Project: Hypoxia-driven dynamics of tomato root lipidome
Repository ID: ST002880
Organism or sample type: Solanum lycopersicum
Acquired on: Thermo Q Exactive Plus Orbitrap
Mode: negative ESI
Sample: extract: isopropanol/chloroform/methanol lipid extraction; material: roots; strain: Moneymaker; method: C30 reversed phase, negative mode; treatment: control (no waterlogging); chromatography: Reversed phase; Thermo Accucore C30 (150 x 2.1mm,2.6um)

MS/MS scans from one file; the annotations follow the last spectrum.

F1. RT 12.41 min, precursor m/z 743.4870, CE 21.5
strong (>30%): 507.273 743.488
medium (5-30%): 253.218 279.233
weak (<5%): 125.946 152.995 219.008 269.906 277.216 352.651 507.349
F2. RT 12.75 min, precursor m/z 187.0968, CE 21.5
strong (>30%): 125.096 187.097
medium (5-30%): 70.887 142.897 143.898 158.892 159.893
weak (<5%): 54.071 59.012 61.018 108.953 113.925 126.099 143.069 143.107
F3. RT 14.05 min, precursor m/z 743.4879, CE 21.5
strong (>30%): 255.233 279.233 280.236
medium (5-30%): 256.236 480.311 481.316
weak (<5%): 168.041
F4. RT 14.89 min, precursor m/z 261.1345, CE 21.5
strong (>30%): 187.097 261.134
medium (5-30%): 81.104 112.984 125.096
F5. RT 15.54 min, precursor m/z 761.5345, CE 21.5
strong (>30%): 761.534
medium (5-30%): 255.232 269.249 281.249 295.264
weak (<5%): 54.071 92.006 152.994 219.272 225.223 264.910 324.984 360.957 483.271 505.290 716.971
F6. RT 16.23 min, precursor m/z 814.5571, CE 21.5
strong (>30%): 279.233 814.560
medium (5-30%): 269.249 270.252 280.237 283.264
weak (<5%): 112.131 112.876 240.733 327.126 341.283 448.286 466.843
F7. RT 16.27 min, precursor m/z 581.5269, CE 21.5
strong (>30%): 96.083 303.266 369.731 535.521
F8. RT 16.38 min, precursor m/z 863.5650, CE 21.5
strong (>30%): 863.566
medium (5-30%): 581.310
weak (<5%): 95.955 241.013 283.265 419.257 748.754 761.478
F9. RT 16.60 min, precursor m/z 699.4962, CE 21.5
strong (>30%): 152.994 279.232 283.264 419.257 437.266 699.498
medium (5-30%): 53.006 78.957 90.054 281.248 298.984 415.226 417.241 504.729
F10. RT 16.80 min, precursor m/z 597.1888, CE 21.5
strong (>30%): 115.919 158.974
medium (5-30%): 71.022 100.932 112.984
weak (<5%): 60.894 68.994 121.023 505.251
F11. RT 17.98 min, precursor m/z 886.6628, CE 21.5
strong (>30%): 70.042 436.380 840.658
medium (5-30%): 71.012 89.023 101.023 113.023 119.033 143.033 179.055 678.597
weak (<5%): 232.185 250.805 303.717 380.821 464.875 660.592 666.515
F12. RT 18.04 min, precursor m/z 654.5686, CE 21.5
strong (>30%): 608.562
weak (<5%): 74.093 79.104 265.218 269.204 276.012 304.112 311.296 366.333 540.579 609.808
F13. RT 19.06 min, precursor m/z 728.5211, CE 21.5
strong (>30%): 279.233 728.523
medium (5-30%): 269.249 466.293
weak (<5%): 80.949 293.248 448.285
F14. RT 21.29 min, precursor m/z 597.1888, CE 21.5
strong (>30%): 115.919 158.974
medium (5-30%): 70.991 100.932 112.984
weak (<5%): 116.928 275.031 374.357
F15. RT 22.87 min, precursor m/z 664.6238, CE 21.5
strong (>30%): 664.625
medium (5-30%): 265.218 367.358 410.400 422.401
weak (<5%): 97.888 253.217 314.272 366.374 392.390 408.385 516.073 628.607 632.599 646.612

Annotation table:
F1 (743.4870): Fragments are those of a phosphatidylglycerol (or its isomer BMP). Mass fits PG 16:1_18:2, C40H73O10P, as [M-H]-.
F2 (187.0968): Unknown.
F3 (743.4879): C40H72O10P-; most likely C40H73O10P as [M-H]-. No structure assigned.
F4 (261.1345): Ion formula C12H21O6-; adduct and structure open.
F5 (761.5345): C41H78O10P-; most likely C41H79O10P as [M-H]-. No structure assigned. (p = 0.96)
F6 (814.5571): Ion formula C42H82NNaO10P-; adduct and structure open. This ion alone may not settle the call.
F7 (581.5269): Ion formula C35H69N2O4-; adduct and structure open. (p = 0.96)
F8 (863.5650): C45H84O13P-; most likely C45H85O13P as [M-H]-. No structure assigned. Class: Glycerophospholipids.
F9 (699.4962): Ion formula C39H72O8P-; adduct and structure open.
F10 (597.1888): Not annotated.
F11 (886.6628): Ion formula C49H92NO12-; adduct and structure open. (p = 0.99)
F12 (654.5686): Ion formula C39H76NO6-; adduct and structure open. Class: Sphingolipids.
F13 (728.5211): C40H75NO8P-; most likely C40H76NO8P as [M-H]-. No structure assigned.
F14 (597.1888): Unassigned.
F15 (664.6238): Precursor ion composition C42H82NO4-; no structure assigned.
